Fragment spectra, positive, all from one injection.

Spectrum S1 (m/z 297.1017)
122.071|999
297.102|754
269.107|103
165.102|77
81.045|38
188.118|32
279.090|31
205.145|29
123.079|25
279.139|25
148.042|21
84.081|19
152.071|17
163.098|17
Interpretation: Ion formula C12H17N4O3S+; adduct and structure open. Likely class: Diazines. RT = 70 s.
Peaks:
  m/z 122.071 C6H8N3+ (C6H9NO3S lost)
  m/z 165.102 C9H13N2O+ (C3H4N2O2S lost)
  m/z 269.107 C11H17N4O2S+ (CO lost)
  m/z 297.102 C12H17N4O3S+ (precursor)

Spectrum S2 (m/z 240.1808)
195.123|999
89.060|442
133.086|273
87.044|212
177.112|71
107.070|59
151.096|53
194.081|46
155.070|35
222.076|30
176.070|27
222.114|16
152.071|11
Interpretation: Likely formula C10H22O5 ([M+NH4]+, ion C10H26NO5+). Likely class: Organooxygen compounds. RT = 102 s.
Possible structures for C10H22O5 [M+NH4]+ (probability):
  43% 3,6,9,12-Tetraoxatetradecan-1-ol, CCOCCOCCOCCOCCO
  57% something else
Peaks:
  m/z 87.044 C4H7O2+ (C6H19NO3 lost)
  m/z 89.060 C4H9O2+ (C6H17NO3 lost)
  m/z 107.070 C4H11O3+ (C6H15NO2 lost)
  m/z 151.096 C6H15O4+ (C4H11NO lost)
  m/z 177.112 C8H17O4+ (C2H9NO lost)
  m/z 195.123 C8H19O5+ (C2H7N lost)

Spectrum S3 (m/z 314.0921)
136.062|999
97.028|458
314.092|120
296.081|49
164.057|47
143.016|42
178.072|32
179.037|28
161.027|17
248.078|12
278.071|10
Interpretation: Neutral formula C11H15N5O4S ([M+H]+); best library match 5'-Deoxy-5'-(methylsulfinyl)adenosine, SMILES CS(=O)CC1OC(n2cnc3c(N)ncnc32)C(O)C1O. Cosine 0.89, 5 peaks. RT = 53 s.
Peaks:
  m/z 97.028 C5H5O2+
  m/z 136.062 C5H6N5+ protonated adenine
  m/z 143.016 C6H7O2S+ (C5H9N5O2 lost)
  m/z 164.057 C6H6N5O+ (C5H10O3S lost)
  m/z 178.072 C7H8N5O+ (C4H8O3S lost)
  m/z 314.092 C11H16N5O4S+ (precursor)

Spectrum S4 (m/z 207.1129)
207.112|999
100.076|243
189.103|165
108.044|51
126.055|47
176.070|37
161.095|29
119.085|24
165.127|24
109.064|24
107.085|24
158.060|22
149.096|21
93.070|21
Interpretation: Ion formula C11H15N2O2+; adduct and structure open. RT = 121 s.
Peaks:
  m/z 93.070 C7H9+ (C4H6N2O2 lost)
  m/z 100.076 C5H10NO+ (C6H5NO lost)
  m/z 107.085 C8H11+ (C3H4N2O2 lost)
  m/z 108.044 C6H6NO+ (C5H9NO lost)
  m/z 109.064 C7H9O+ (C4H6N2O lost)
  m/z 119.085 C9H11+ (C2H4N2O2 lost)
  m/z 126.055 C6H8NO2+ (C5H7N lost)
  m/z 149.096 C10H13O+ (CH2N2O lost)
  m/z 158.060 C10H8NO+ (CH7NO lost)
  m/z 176.070 C10H10NO2+ (CH5N lost)
  m/z 189.103 C11H13N2O+ (H2O lost)
  m/z 207.112 C11H15N2O2+ (precursor)

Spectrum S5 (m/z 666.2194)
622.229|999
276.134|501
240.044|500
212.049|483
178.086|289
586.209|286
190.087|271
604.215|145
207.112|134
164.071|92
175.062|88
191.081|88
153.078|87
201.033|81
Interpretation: No annotation. RT = 82 s

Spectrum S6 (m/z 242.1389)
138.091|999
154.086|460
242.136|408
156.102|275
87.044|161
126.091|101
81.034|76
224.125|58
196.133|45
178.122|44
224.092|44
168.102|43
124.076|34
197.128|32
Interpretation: Likely formula C12H19NO4 ([M+H]+, ion C12H20NO4+). RT = 110 s.
Peaks:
  m/z 81.034 C5H5O+ (C7H15NO3 lost)
  m/z 87.044 C4H7O2+ (C8H13NO2 lost)
  m/z 126.091 C7H12NO+ (C5H8O3 lost)
  m/z 138.091 C8H12NO+ (C4H8O3 lost)
  m/z 154.086 C8H12NO2+ (C4H8O2 lost)
  m/z 156.102 C8H14NO2+ (C4H6O2 lost)
  m/z 168.102 C9H14NO2+ (C3H6O2 lost)
  m/z 178.122 C11H16NO+ (CH2O2 + H2O lost)
  m/z 196.133 C11H18NO2+ (CH2O2 lost)
  m/z 242.136 C12H20NO4+ (precursor)

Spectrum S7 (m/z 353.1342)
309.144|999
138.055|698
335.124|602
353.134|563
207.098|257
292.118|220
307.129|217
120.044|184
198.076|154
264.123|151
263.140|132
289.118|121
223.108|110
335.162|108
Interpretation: Ion formula C16H21N2O7+; adduct and structure open. RT = 135 s.
Peaks:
  m/z 120.044 C7H6NO+
  m/z 138.055 C7H8NO2+
  m/z 198.076 C9H12NO4+ (C7H9NO3 lost)
  m/z 207.098 C7H15N2O5+ (C9H6O2 lost)
  m/z 223.108 C11H15N2O3+ (C5H6O4 lost)
  m/z 263.140 C14H19N2O3+ (C2H2O4 lost)
  m/z 264.123 C14H18NO4+ (C2H3NO3 lost)
  m/z 289.118 C15H17N2O4+ (CH2O2 + H2O lost)
  m/z 292.118 C15H18NO5+ (CH3NO2 lost)
  m/z 307.129 C15H19N2O5+ (CH2O2 lost)
  m/z 309.144 C15H21N2O5+ (CO2 lost)
  m/z 335.124 C16H19N2O6+ (H2O lost)
  m/z 353.134 C16H21N2O7+ (precursor)

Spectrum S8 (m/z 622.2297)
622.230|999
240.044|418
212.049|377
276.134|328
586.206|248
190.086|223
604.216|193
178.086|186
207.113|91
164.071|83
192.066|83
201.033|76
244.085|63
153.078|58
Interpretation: No confident match or formula. RT = 90 s

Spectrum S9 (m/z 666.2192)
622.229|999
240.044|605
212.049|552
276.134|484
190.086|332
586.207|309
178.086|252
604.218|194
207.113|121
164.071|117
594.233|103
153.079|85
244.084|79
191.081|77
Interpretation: No annotation. RT = 77 s

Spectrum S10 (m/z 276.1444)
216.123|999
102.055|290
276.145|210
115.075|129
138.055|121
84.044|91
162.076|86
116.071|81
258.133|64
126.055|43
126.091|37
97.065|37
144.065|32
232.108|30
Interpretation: Likely formula C12H21NO6 ([M+H]+, ion C12H22NO6+). RT = 71 s.
Peaks:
  m/z 84.044 C4H6NO+ (C8H16O5 lost)
  m/z 102.055 C4H8NO2+ (C8H14O4 lost)
  m/z 115.075 C6H11O2+ (C6H11NO4 lost)
  m/z 116.071 C5H10NO2+ (C7H12O4 lost)
  m/z 126.055 C6H8NO2+ (C6H14O4 lost)
  m/z 138.055 C7H8NO2+ (C5H14O4 lost)
  m/z 162.076 C6H12NO4+ (C6H10O2 lost)
  m/z 216.123 C10H18NO4+ (C2H4O2 lost)
  m/z 258.133 C12H20NO5+ (H2O lost)
  m/z 276.145 C12H22NO6+ (precursor)

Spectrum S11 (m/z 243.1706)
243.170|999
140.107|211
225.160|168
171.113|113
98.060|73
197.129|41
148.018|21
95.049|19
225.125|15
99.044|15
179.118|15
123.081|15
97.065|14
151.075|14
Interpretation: Ion formula C12H23N2O3+; adduct and structure open. RT = 78 s.
Peaks:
  m/z 95.049 C6H7O+ (C6H16N2O2 lost)
  m/z 97.065 C6H9O+ (C6H14N2O2 lost)
  m/z 98.060 C5H8NO+ (C7H15NO2 lost)
  m/z 99.044 C5H7O2+ (C7H16N2O lost)
  m/z 140.107 C8H14NO+ (C4H9NO2 lost)
  m/z 151.075 C9H11O2+ (C3H12N2O lost)
  m/z 171.113 C8H15N2O2+ (C4H8O lost)
  m/z 179.118 C10H15N2O+ (C2H8O2 lost)
  m/z 197.129 C10H17N2O2+ (C2H6O lost)
  m/z 225.160 C12H21N2O2+ (H2O lost)
  m/z 243.170 C12H23N2O3+ (precursor)

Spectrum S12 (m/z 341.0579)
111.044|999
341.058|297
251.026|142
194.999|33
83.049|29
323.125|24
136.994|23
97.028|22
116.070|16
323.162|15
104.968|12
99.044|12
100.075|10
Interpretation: No annotation. RT = 74 s

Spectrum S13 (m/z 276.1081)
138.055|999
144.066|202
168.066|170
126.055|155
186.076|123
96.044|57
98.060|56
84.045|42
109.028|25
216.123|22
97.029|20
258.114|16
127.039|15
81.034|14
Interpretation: Ion formula C11H18NO7+; adduct and structure open. RT = 81 s.
Peaks:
  m/z 84.045 C4H6NO+ (C7H12O6 lost)
  m/z 96.044 C5H6NO+ (C6H12O6 lost)
  m/z 98.060 C5H8NO+ (C6H10O6 lost)
  m/z 126.055 C6H8NO2+ (C5H10O5 lost)
  m/z 138.055 C7H8NO2+ (C4H10O5 lost)
  m/z 144.066 C6H10NO3+ (C5H8O4 lost)
  m/z 168.066 C8H10NO3+ (C3H8O4 lost)
  m/z 186.076 C8H12NO4+ (C3H6O3 lost)

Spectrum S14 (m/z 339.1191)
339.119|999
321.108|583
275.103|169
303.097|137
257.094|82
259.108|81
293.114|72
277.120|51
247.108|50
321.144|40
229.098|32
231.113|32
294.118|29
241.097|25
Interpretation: Likely formula C15H18N2O7 ([M+H]+, ion C15H19N2O7+). RT = 90 s.
Peaks:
  m/z 229.098 C13H13N2O2+ (C2H6O5 lost)
  m/z 231.113 C13H15N2O2+ (C2H4O5 lost)
  m/z 241.097 C14H13N2O2+ (CH6O5 lost)
  m/z 247.108 C13H15N2O3+ (C2H4O4 lost)
  m/z 259.108 C14H15N2O3+ (CH4O4 lost)
  m/z 275.103 C14H15N2O4+ (CH2O2 + H2O lost)
  m/z 293.114 C14H17N2O5+ (CH2O2 lost)
  m/z 303.097 C15H15N2O5+ (2 H2O lost)
  m/z 321.108 C15H17N2O6+ (H2O lost)
  m/z 339.119 C15H19N2O7+ (precursor)

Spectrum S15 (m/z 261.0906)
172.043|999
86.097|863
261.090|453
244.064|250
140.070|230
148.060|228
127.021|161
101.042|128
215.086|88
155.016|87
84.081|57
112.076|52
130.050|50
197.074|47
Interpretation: C10H17N2O4S+ fits the precursor and fragments; [M+H]+ of C10H16N2O4S. Structure not assigned. RT = 60 s.
Peaks:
  m/z 84.081 C5H10N+ (C5H7NO4S lost)
  m/z 86.097 C5H12N+ (C5H5NO4S lost)
  m/z 101.042 C5H9S+ (C5H8N2O4 lost)
  m/z 112.076 C6H10NO+ (C4H7NO3S lost)
  m/z 127.021 C6H7OS+ (C4H10N2O3 lost)
  m/z 130.050 C5H8NO3+ (C5H9NOS lost)
  m/z 140.070 C7H10NO2+ (C3H7NO2S lost)
  m/z 148.060 C5H10NO4+ (C5H7NS lost)
  m/z 155.016 C7H7O2S+ (C3H10N2O2 lost)
  m/z 172.043 C7H10NO2S+ (C3H7NO2 lost)
  m/z 197.074 C9H13N2OS+ (CH2O2 + H2O lost)
  m/z 244.064 C10H14NO4S+ (NH3 lost)
  m/z 261.090 C10H17N2O4S+ (precursor)

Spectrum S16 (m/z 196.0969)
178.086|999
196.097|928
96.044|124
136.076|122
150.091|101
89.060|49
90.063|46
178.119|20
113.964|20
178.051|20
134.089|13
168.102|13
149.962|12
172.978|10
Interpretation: Ion formula C10H14NO3+; adduct and structure open. RT = 106 s.
Peaks:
  m/z 89.060 C4H9O2+ (C6H5NO lost)
  m/z 96.044 C5H6NO+ (C5H8O2 lost)
  m/z 136.076 C8H10NO+ (C2H4O2 lost)
  m/z 150.091 C9H12NO+ (CH2O2 lost)
  m/z 178.086 C10H12NO2+ (H2O lost)
  m/z 196.097 C10H14NO3+ (precursor)

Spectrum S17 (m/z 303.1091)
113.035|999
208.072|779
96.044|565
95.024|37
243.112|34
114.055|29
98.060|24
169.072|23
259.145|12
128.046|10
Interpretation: Formula only (level 4): C14H14N4O4, [M+H]+. RT = 107 s.
Peaks:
  m/z 96.044 C5H6NO+
  m/z 113.035 C4H5N2O2+ (C10H10N2O2 lost)
  m/z 208.072 C9H10N3O3+ (C5H5NO lost)

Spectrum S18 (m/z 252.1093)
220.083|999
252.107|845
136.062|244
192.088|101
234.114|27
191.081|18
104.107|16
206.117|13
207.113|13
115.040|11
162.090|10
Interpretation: Unknown. RT = 74 s

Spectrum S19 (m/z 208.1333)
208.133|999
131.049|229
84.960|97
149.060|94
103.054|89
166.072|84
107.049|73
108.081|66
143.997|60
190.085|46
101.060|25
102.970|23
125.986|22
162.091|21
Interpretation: Ion formula C12H18NO2+; adduct and structure open. RT = 122 s.
Peaks:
  m/z 101.060 C5H9O2+ (C7H9N lost)
  m/z 103.054 C8H7+ (C4H11NO2 lost)
  m/z 107.049 C7H7O+ (C5H11NO lost)
  m/z 108.081 C7H10N+ (C5H8O2 lost)
  m/z 131.049 C9H7O+ (C3H11NO lost)
  m/z 149.060 C9H9O2+ (C3H9N lost)
  m/z 162.091 C10H12NO+ (C2H6O lost)
  m/z 208.133 C12H18NO2+ (precursor)

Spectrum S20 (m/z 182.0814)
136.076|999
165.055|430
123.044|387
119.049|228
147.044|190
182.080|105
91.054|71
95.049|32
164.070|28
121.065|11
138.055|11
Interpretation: C9H11NO3, seen as [M+H]+. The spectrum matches Tyrosine, NC(Cc1ccc(O)cc1)C(=O)O (MSI level 2). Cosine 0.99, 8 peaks. RT = 55 s.
Peaks:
  m/z 91.054 C7H7+ (C2H5NO3 lost)
  m/z 95.049 C6H7O+ (C3H5NO2 lost)
  m/z 119.049 C8H7O+ (CH5NO2 lost)
  m/z 121.065 C8H9O+ (CH3NO2 lost)
  m/z 123.044 C7H7O2+ (C2H5NO lost)
  m/z 136.076 C8H10NO+ (CH2O2 lost)
  m/z 147.044 C9H7O2+ (H2O + NH3 lost)
  m/z 165.055 C9H9O3+ (NH3 lost)
  m/z 182.080 C9H12NO3+ (precursor)

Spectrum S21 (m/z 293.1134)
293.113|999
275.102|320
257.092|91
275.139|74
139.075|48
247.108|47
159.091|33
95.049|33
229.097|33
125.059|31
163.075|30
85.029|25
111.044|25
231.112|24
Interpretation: Ion formula C14H17N2O5+; adduct and structure open. RT = 129 s.
Peaks:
  m/z 85.029 C4H5O2+
  m/z 95.049 C6H7O+ (C8H10N2O4 lost)
  m/z 111.044 C6H7O2+ (C8H10N2O3 lost)
  m/z 125.059 C7H9O2+ (C7H8N2O3 lost)
  m/z 139.075 C8H11O2+ (C6H6N2O3 lost)
  m/z 159.091 C10H11N2+ (C4H6O5 lost)
  m/z 163.075 C10H11O2+ (C4H6N2O3 lost)
  m/z 229.097 C13H13N2O2+ (CH2O2 + H2O lost)
  m/z 231.112 C13H15N2O2+ (CH2O3 lost)
  m/z 247.108 C13H15N2O3+ (CH2O2 lost)
  m/z 257.092 C14H13N2O3+ (2 H2O lost)
  m/z 275.102 C14H15N2O4+ (H2O lost)
  m/z 293.113 C14H17N2O5+ (precursor)

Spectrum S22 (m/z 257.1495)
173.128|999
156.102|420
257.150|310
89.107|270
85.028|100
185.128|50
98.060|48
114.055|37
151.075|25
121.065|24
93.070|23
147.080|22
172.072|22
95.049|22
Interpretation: Likely formula C12H20N2O4 ([M+H]+, ion C12H21N2O4+). RT = 124 s.
Possible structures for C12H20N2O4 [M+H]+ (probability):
  27% 3-oxo-N-[4-(3-oxobutanoylamino)butyl]butanamide, CC(=O)CC(=O)NCCCCNC(=O)CC(C)=O
  73% something else
Peaks:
  m/z 85.028 C4H5O2+ (C8H16N2O2 lost)
  m/z 89.107 C4H13N2+ (C8H8O4 lost)
  m/z 98.060 C5H8NO+ (C7H13NO3 lost)
  m/z 156.102 C8H14NO2+ (C4H7NO2 lost)
  m/z 173.128 C8H17N2O2+ (C4H4O2 lost)
  m/z 185.128 C9H17N2O2+ (C3H4O2 lost)
  m/z 257.150 C12H21N2O4+ (precursor)

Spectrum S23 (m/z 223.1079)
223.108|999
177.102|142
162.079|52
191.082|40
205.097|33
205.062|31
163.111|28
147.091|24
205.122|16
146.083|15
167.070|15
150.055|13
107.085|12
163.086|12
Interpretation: Ion formula C11H15N2O3+; adduct and structure open. RT = 72 s.
Peaks:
  m/z 107.085 C8H11+ (C3H4N2O3 lost)
  m/z 146.083 C9H10N2+•
  m/z 147.091 C9H11N2+ (C2H4O3 lost)
  m/z 150.055 C8H8NO2+ (C3H7NO lost)
  m/z 162.079 C9H10N2O+•
  m/z 163.086 C9H11N2O+ (C2H4O2 lost)
  m/z 167.070 C9H11O3+ (C2H4N2 lost)
  m/z 177.102 C10H13N2O+ (CH2O2 lost)
  m/z 191.082 C10H11N2O2+ (CH4O lost)
  m/z 205.097 C11H13N2O2+ (H2O lost)
  m/z 223.108 C11H15N2O3+ (precursor)

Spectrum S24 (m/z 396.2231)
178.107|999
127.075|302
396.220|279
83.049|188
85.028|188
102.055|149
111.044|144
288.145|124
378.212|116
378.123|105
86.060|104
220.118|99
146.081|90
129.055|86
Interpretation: Level 4: C17H34NO9+. RT = 135 s.
Peaks:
  m/z 83.049 C5H7O+
  m/z 85.028 C4H5O2+
  m/z 86.060 C4H8NO+
  m/z 102.055 C4H8NO2+
  m/z 111.044 C6H7O2+
  m/z 127.075 C7H11O2+
  m/z 129.055 C6H9O3+
  m/z 146.081 C6H12NO3+
  m/z 178.107 C7H16NO4+
  m/z 220.118 C9H18NO5+ (C8H16O4 lost)
  m/z 378.212 C17H32NO8+ (H2O lost)
  m/z 396.220 C17H34NO9+ (precursor)

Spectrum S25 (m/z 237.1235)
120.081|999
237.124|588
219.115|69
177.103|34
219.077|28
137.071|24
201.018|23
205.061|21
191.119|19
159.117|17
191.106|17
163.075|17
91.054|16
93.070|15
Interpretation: Likely formula C12H16N2O3 ([M+H]+, ion C12H17N2O3+). RT = 120 s.
Peaks:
  m/z 120.081 C8H10N+ (C4H7NO3 lost)
  m/z 237.124 C12H17N2O3+ (precursor)

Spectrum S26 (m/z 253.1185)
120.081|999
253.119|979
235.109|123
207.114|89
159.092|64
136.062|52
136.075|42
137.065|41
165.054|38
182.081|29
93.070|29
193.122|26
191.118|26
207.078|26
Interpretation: Likely formula C12H16N2O4 ([M+H]+, ion C12H17N2O4+). RT = 71 s.
Possible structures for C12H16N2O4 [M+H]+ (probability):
  19% H-Phe-Ser-OH, NC(Cc1ccccc1)C(=O)NC(CO)C(=O)O
  81% something else
Peaks:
  m/z 120.081 C8H10N+ (C4H7NO4 lost)
  m/z 136.075 C8H10NO+ (C4H7NO3 lost)
  m/z 159.092 C10H11N2+ (C2H6O4 lost)
  m/z 207.114 C11H15N2O2+ (CH2O2 lost)
  m/z 253.119 C12H17N2O4+ (precursor)

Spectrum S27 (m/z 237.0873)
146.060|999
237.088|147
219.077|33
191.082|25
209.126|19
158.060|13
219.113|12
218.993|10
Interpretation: Ion formula C11H13N2O4+; adduct and structure open. RT = 58 s.
Possible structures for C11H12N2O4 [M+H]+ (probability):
  34% 3-(3-hydroxy-2-oxo-2,3-dihydro-1H-indol-3-yl)-alanine, NC(CC1(O)C(=O)Nc2ccccc21)C(=O)O
  6% O=C(O)C(Cc1c[nH]c2ccc(O)cc12)NO
  4% Formylkynurenine, NC(CC(=O)c1ccccc1NC=O)C(=O)O
  56% something else
Peaks:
  m/z 146.060 C9H8NO+ (C2H5NO3 lost)
  m/z 237.088 C11H13N2O4+ (precursor)

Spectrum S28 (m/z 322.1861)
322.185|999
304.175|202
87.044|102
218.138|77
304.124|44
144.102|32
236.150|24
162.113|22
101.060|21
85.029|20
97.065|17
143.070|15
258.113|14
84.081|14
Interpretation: Ion formula C14H28NO7+; adduct and structure open. RT = 69 s.
Peaks:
  m/z 84.081 C5H10N+
  m/z 85.029 C4H5O2+
  m/z 87.044 C4H7O2+
  m/z 97.065 C6H9O+
  m/z 101.060 C5H9O2+
  m/z 143.070 C7H11O3+ (C7H17NO4 lost)
  m/z 144.102 C7H14NO2+ (C7H14O5 lost)
  m/z 162.113 C7H16NO3+ (C7H12O4 lost)
  m/z 218.138 C10H20NO4+ (C4H8O3 lost)
  m/z 236.150 C10H22NO5+ (C4H6O2 lost)
  m/z 304.175 C14H26NO6+ (H2O lost)
  m/z 322.185 C14H28NO7+ (precursor)

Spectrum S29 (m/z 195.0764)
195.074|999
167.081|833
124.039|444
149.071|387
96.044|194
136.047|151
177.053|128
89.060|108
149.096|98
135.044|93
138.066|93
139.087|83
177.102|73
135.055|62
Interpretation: Not annotated. RT = 127 s

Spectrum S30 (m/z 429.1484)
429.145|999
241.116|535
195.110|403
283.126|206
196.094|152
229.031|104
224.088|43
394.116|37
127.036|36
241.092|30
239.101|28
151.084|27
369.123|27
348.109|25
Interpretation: Unknown. RT = 135 s

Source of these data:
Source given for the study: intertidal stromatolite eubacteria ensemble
Mass spectrometer: Q Exactive
Preparation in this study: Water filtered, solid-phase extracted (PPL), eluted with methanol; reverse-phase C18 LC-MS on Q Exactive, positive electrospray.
This injection: method: C18 reverse phase, positive ESI, Q Exactive; extract: methanol (100%); setting: stromatolite barrage pool; site: S8; material: pool water (dissolved organic matter)
Dataset: South African (Nov 2018) stromatolites Dissolved Organic Matter analysis of Schoenmakerskop barrage pool
Accession: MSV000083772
